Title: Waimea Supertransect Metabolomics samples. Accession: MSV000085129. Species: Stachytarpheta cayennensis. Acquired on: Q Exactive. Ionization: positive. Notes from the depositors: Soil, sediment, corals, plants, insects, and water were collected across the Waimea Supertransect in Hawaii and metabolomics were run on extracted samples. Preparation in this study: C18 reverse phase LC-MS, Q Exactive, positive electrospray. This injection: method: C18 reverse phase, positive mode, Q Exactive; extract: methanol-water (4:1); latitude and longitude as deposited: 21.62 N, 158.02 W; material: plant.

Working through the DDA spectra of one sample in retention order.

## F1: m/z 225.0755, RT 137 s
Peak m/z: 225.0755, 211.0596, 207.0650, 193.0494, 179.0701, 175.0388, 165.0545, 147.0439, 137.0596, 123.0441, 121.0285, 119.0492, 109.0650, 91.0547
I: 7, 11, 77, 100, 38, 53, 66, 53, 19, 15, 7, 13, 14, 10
label: C11H13O5+ (precursor), C10H11O5+, C11H11O4+, C10H9O4+, C10H11O3+, C10H7O3+, C9H9O3+, C9H7O2+, C8H9O2+, C7H7O2+, C7H5O2+, C8H7O+, C7H9O+, C7H7+
Result: C11H13O5+; most likely C11H12O5 as [M+H]+. No structure assigned.
Chance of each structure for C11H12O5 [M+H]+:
- 0.07 COC1OC(=O)c2c(O)c(C)c(O)c(C)c21 (in silico)
- 0.06 COC(=O)C1=COC2OCC34OC3CC1C24
- 0.04 COC(=O)c1c(C)cc(=O)c(O)c(O)c1C
- 0.83 not listed

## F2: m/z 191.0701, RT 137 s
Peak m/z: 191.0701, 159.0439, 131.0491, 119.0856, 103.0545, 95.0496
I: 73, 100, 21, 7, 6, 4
label: C11H11O3+ (precursor), C10H7O2+, C9H7O+, C9H11+, C8H7+, C6H7O+
Result: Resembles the [M+H-H2O]+ spectrum of Sinapyl alcohol (COc1cc(C=CCO)cc(OC)c1O, m/z 193.0859); the precursor differs by -H2. That gives C11H11O3+. The scaffold is a hypothesis.

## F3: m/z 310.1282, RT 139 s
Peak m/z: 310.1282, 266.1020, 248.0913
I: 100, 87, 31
label: C15H20NO6+ (precursor), C13H16NO5+, C13H14NO4+
Result: The ion is C15H20NO6+.
Chance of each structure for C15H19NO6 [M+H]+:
- 0.09 methyl 2-amino-3,4-bis(1,3-dioxolan-2-yl)-6-methylbenzoate, COC(=O)c1c(C)cc(C2OCCO2)c(C2OCCO2)c1N
- 0.03 CCC1(O)c2cc3n(c(=O)c2COC1O)CCC31OCCO1
- 0.88 not listed

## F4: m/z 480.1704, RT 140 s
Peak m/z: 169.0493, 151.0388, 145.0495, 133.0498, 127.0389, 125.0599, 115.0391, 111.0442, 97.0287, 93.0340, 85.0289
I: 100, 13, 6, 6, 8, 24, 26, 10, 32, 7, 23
label: C8H9O4+, C8H7O3+, C6H9O4+, C5H9O4+, C6H7O3+, C7H9O2+, C5H7O3+, C6H7O2+, C5H5O2+, C6H5O+, C4H5O2+
Result: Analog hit: Primeverin | COC(=O)c1ccc(OC)cc1OC1OC(COC2OCC(O)C(O)C2O)C(O)C(O)C1O | [M+NH4]+ | delta -14.0157 | -CH2. Likely C19H26O13, observed as [M+NH4]+. The formula is firmer than the structure.

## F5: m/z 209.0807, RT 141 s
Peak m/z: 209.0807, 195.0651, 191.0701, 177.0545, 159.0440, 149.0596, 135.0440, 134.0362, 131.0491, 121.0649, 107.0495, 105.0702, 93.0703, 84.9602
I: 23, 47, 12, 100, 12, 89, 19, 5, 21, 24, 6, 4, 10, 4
label: C11H13O4+ (precursor), C10H11O4+, C11H11O3+, C10H9O3+, C10H7O2+, C9H9O2+, C8H7O2+, -, C9H7O+, C8H9O+, C7H7O+, C8H9+, C7H9+, -
Result: The ion is C11H13O4+.

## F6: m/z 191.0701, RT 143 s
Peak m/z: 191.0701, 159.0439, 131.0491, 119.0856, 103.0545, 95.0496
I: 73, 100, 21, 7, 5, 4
label: C11H11O3+ (precursor), C10H7O2+, C9H7O+, C9H11+, C8H7+, C6H7O+
Result: Level 3: related to the [M+H-H2O]+ ion of Sinapyl alcohol, COc1cc(C=CCO)cc(OC)c1O, with -H2 (-2.0157 Da). Ion formula C11H11O3+. The link is tentative.

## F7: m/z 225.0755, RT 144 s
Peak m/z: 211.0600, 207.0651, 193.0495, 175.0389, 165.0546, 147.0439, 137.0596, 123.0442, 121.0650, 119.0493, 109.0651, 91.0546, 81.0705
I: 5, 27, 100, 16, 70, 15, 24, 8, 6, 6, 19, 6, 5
label: C10H11O5+, C11H11O4+, C10H9O4+, C10H7O3+, C9H9O3+, C9H7O2+, C8H9O2+, C7H7O2+, C8H9O+, C8H7O+, C7H9O+, C7H7+, C6H9+
Result: The ion is C11H13O5+.

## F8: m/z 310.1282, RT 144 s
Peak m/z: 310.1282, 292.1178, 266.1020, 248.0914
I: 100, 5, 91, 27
label: C15H20NO6+ (precursor), C15H18NO5+, C13H16NO5+, C13H14NO4+
Result: The ion is C15H20NO6+.
Chance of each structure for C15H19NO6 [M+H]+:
- 0.09 methyl 2-amino-3,4-bis(1,3-dioxolan-2-yl)-6-methylbenzoate, COC(=O)c1c(C)cc(C2OCCO2)c(C2OCCO2)c1N
- 0.03 CCC1(O)c2cc3n(c(=O)c2COC1O)CCC31OCCO1
- 0.88 not listed

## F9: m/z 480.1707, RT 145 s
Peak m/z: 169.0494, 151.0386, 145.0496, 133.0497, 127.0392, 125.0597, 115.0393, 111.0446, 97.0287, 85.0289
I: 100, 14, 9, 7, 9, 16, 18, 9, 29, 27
label: C8H9O4+, C8H7O3+, C6H9O4+, C5H9O4+, C6H7O3+, C7H9O2+, C5H7O3+, C6H7O2+, C5H5O2+, C4H5O2+
Result: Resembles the [M+NH4]+ spectrum of Primeverin (COC(=O)c1ccc(OC)cc1OC1OC(COC2OCC(O)C(O)C2O)C(O)C(O)C1O, m/z 494.1868); the precursor differs by -CH2. Ion C19H30NO13+, neutral C19H26O13. The formula is firmer than the structure.

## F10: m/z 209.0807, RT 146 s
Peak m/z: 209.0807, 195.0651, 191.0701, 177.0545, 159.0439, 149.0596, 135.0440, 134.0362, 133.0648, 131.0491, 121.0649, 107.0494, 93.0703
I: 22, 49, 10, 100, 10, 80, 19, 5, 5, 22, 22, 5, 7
label: C11H13O4+ (precursor), C10H11O4+, C11H11O3+, C10H9O3+, C10H7O2+, C9H9O2+, C8H7O2+, -, C9H9O+, C9H7O+, C8H9O+, C7H7O+, C7H9+
Result: The ion is C11H13O4+.

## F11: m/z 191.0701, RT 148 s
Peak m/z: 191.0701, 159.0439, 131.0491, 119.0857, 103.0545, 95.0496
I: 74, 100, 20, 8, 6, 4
label: C11H11O3+ (precursor), C10H7O2+, C9H7O+, C9H11+, C8H7+, C6H7O+
Result: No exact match. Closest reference: Sinapyl alcohol, COc1cc(C=CCO)cc(OC)c1O ([M+H-H2O]+ 193.0859), shifted by -2.0157 (-H2). Ion formula C11H11O3+. The link is tentative.

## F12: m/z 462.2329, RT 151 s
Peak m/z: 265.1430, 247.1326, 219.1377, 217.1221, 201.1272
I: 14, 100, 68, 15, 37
label: C15H21O4+, C15H19O3+, C14H19O2+, C14H17O2+, C14H17O+
Result: C21H36NO10+; most likely C21H32O10 as [M+NH4]+. No structure assigned.

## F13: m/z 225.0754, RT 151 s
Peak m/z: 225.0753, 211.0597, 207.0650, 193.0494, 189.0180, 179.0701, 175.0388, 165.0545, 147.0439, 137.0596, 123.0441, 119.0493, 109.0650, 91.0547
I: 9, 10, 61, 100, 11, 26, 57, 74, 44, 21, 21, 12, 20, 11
label: C11H13O5+ (precursor), C10H11O5+, C11H11O4+, C10H9O4+, -, C10H11O3+, C10H7O3+, C9H9O3+, C9H7O2+, C8H9O2+, C7H7O2+, C8H7O+, C7H9O+, C7H7+
Result: C11H13O5+; most likely C11H12O5 as [M+H]+. No structure assigned.
Chance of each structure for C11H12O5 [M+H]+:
- 0.07 COC1OC(=O)c2c(O)c(C)c(O)c(C)c21 (in silico)
- 0.06 COC(=O)C1=COC2OCC34OC3CC1C24
- 0.04 COC(=O)c1c(C)cc(=O)c(O)c(O)c1C
- 0.83 not listed

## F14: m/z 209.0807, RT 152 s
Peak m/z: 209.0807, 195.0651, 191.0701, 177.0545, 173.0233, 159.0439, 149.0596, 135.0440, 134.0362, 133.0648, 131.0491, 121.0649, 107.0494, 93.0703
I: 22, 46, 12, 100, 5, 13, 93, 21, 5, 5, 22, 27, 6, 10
label: C11H13O4+ (precursor), C10H11O4+, C11H11O3+, C10H9O3+, -, C10H7O2+, C9H9O2+, C8H7O2+, -, C9H9O+, C9H7O+, C8H9O+, C7H7O+, C7H9+
Result: The ion is C11H13O4+.

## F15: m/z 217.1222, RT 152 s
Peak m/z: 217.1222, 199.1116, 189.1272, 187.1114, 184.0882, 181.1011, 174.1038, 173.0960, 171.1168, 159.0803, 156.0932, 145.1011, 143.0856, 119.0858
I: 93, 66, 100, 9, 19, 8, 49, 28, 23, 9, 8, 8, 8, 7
label: C14H17O2+ (precursor), C14H15O+, C13H17O+, C13H15O+, C13H12O+•, C14H13+, C12H14O+•, C12H13O+, C13H15+, C11H11O+, -, C11H13+, C11H11+, C9H11+
Result: The ion is C14H17O2+.

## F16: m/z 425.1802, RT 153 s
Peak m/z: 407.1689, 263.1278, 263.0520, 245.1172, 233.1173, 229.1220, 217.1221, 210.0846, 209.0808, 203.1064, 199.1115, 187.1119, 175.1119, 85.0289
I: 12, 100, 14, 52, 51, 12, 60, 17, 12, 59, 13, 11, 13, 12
label: -, C15H19O4+, -, C15H17O3+, C14H17O3+, C15H17O2+, C14H17O2+, -, C11H13O4+, C13H15O2+, C14H15O+, C13H15O+, C12H15O+, C4H5O2+
Result: The ion is C21H29O9+.

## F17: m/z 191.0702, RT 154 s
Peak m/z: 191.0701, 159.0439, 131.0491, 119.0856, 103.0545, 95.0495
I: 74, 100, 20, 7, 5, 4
label: C11H11O3+ (precursor), C10H7O2+, C9H7O+, C9H11+, C8H7+, C6H7O+
Result: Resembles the [M+H-H2O]+ spectrum of Sinapyl alcohol (COc1cc(C=CCO)cc(OC)c1O, m/z 193.0859); the precursor differs by -H2. Ion formula C11H11O3+. The scaffold is a hypothesis.

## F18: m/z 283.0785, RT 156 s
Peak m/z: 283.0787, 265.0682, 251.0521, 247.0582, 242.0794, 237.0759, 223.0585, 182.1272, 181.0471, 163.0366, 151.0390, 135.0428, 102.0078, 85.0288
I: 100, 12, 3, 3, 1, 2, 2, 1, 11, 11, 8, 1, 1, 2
label: C11H16NaO7+ (precursor), C11H14NaO6+, C10H12NaO6+, -, C11H14O6+•, -, C9H12NaO5+, -, C7H10NaO4+, C7H8NaO3+, C8H7O3+, -, -, C4H5O2+
Result: C11H16NaO7+; most likely C11H16O7 as [M+Na]+. No structure assigned. Likely class: Prenol lipids.

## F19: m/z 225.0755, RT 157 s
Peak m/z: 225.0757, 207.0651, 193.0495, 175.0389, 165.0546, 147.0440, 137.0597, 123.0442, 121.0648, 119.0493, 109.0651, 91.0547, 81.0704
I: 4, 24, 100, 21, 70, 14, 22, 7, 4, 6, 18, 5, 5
label: C11H13O5+ (precursor), C11H11O4+, C10H9O4+, C10H7O3+, C9H9O3+, C9H7O2+, C8H9O2+, C7H7O2+, C8H9O+, C8H7O+, C7H9O+, C7H7+, C6H9+
Result: The ion is C11H13O5+.

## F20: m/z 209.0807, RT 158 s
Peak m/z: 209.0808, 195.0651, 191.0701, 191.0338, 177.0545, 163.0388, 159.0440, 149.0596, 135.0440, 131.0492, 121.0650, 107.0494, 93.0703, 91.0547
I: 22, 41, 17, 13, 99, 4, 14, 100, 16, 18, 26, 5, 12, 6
label: C11H13O4+ (precursor), C10H11O4+, C11H11O3+, -, C10H9O3+, C9H7O3+, C10H7O2+, C9H9O2+, C8H7O2+, C9H7O+, C8H9O+, C7H7O+, C7H9+, C7H7+
Result: The ion is C11H13O4+.

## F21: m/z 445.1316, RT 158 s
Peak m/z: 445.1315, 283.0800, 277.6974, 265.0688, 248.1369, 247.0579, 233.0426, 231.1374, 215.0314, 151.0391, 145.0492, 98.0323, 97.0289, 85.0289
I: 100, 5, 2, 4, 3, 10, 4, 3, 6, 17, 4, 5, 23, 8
label: C17H26NaO12+ (precursor), C11H16NaO7+, -, C11H14NaO6+, -, C11H12NaO5+, C10H10NaO5+, C15H19O2+, -, C8H7O3+, C6H9O4+, -, C5H5O2+, C4H5O2+
Result: C17H26NaO12+; most likely C17H26O12 as [M+Na]+. No structure assigned. Likely class: Prenol lipids.
Chance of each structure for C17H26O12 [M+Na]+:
- 0.06 Lamiide, COC(=O)C1=COC(OC2OC(CO)C(O)C(O)C2O)C2C1(O)CC(O)C2(C)O
- 0.04 COC(=O)C1=COC(OC2OC(CO)C(O)C(O)C2O)C2C(C)(O)CC(O)C12O
- 0.90 not listed

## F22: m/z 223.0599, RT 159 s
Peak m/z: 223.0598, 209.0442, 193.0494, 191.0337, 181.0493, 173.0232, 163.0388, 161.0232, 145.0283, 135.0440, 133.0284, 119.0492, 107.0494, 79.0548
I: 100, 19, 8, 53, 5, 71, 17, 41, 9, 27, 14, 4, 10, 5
label: C11H11O5+ (precursor), C10H9O5+, C10H9O4+, C10H7O4+, C9H9O4+, -, C9H7O3+, C9H5O3+, C9H5O2+, C8H7O2+, C8H5O2+, C8H7O+, C7H7O+, C6H7+
Result: The ion is C11H11O5+. Possibly formed in the source.

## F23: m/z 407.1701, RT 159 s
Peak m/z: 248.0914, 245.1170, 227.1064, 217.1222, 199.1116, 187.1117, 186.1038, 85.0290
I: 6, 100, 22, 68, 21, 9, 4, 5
label: -, C15H17O3+, C15H15O2+, C14H17O2+, C14H15O+, C13H15O+, -, C4H5O2+
Result: The ion is C21H27O8+.

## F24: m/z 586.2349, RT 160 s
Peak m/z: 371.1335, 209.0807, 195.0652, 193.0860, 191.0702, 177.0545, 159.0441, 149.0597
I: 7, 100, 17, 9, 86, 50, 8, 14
label: -, C11H13O4+, C10H11O4+, C11H13O3+, C11H11O3+, C10H9O3+, C10H7O2+, C9H9O2+
Result: C23H40NO16+; most likely C23H36O16 as [M+NH4]+. No structure assigned. Likely class: Prenol lipids.
Chance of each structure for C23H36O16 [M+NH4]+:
- 0.12 COC(=O)C1=COC(OC2OC(COC3OC(CO)C(O)C(O)C3O)C(O)C(O)C2O)C2C(C)(O)CCC12O
- 0.06 COC(=O)C1=COC(OC2OC(COC3OC(CO)C(O)C(O)C3O)C(O)C(O)C2O)C2C(C)C(O)CC12O
- 0.82 not listed

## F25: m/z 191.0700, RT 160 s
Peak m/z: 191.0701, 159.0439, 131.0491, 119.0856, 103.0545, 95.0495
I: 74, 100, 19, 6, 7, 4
label: C11H11O3+ (precursor), C10H7O2+, C9H7O+, C9H11+, C8H7+, C6H7O+
Result: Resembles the [M+H-H2O]+ spectrum of Sinapyl alcohol (COc1cc(C=CCO)cc(OC)c1O, m/z 193.0859); the precursor differs by -H2. Ion formula C11H11O3+. The scaffold is a hypothesis. Co-elutes with F20, which gives this ion as a fragment: possibly formed in the source.

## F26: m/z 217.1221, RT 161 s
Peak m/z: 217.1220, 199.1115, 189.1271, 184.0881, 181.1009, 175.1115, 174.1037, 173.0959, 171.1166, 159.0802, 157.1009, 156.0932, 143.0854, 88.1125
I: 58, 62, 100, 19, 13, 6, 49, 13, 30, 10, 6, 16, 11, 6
label: C14H17O2+ (precursor), C14H15O+, C13H17O+, C13H12O+•, C14H13+, C12H15O+, C12H14O+•, C12H13O+, C13H15+, C11H11O+, C12H13+, C12H12+•, C11H11+, -
Result: The ion is C14H17O2+.

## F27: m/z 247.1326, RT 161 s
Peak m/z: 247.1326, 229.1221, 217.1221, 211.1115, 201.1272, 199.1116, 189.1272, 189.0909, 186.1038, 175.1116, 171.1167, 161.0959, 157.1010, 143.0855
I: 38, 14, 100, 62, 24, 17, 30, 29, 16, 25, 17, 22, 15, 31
label: C15H19O3+ (precursor), C15H17O2+, C14H17O2+, C15H15O+, C14H17O+, C14H15O+, C13H17O+, C12H13O2+, -, C12H15O+, C13H15+, C11H13O+, C12H13+, C11H11+
Result: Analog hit: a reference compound | CC1C(=O)OC2C1CCC1(C)C(=O)C(=O)C(O)C(C)C21 | [M+H]+ | delta -34.0055 | -H2O2. Likely C15H18O3, observed as [M+H]+. Treat the relationship as a lead only.

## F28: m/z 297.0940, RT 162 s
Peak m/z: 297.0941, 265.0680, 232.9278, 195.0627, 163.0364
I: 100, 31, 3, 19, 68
label: C12H18NaO7+ (precursor), C11H14NaO6+, -, C8H12NaO4+, C7H8NaO3+
Result: C12H18NaO7+; most likely C12H18O7 as [M+Na]+. No structure assigned.

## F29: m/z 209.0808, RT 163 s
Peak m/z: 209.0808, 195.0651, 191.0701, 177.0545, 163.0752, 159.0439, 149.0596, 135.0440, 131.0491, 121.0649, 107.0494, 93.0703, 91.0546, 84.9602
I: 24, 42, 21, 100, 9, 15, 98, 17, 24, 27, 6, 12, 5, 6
label: C11H13O4+ (precursor), C10H11O4+, C11H11O3+, C10H9O3+, C10H11O2+, C10H7O2+, C9H9O2+, C8H7O2+, C9H7O+, C8H9O+, C7H7O+, C7H9+, C7H7+, -
Result: The ion is C11H13O4+.

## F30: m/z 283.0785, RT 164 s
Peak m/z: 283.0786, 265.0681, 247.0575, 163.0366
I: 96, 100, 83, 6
label: C11H16NaO7+ (precursor), C11H14NaO6+, -, C7H8NaO3+
Result: C11H16NaO7+; most likely C11H16O7 as [M+Na]+. No structure assigned. Likely class: Prenol lipids.
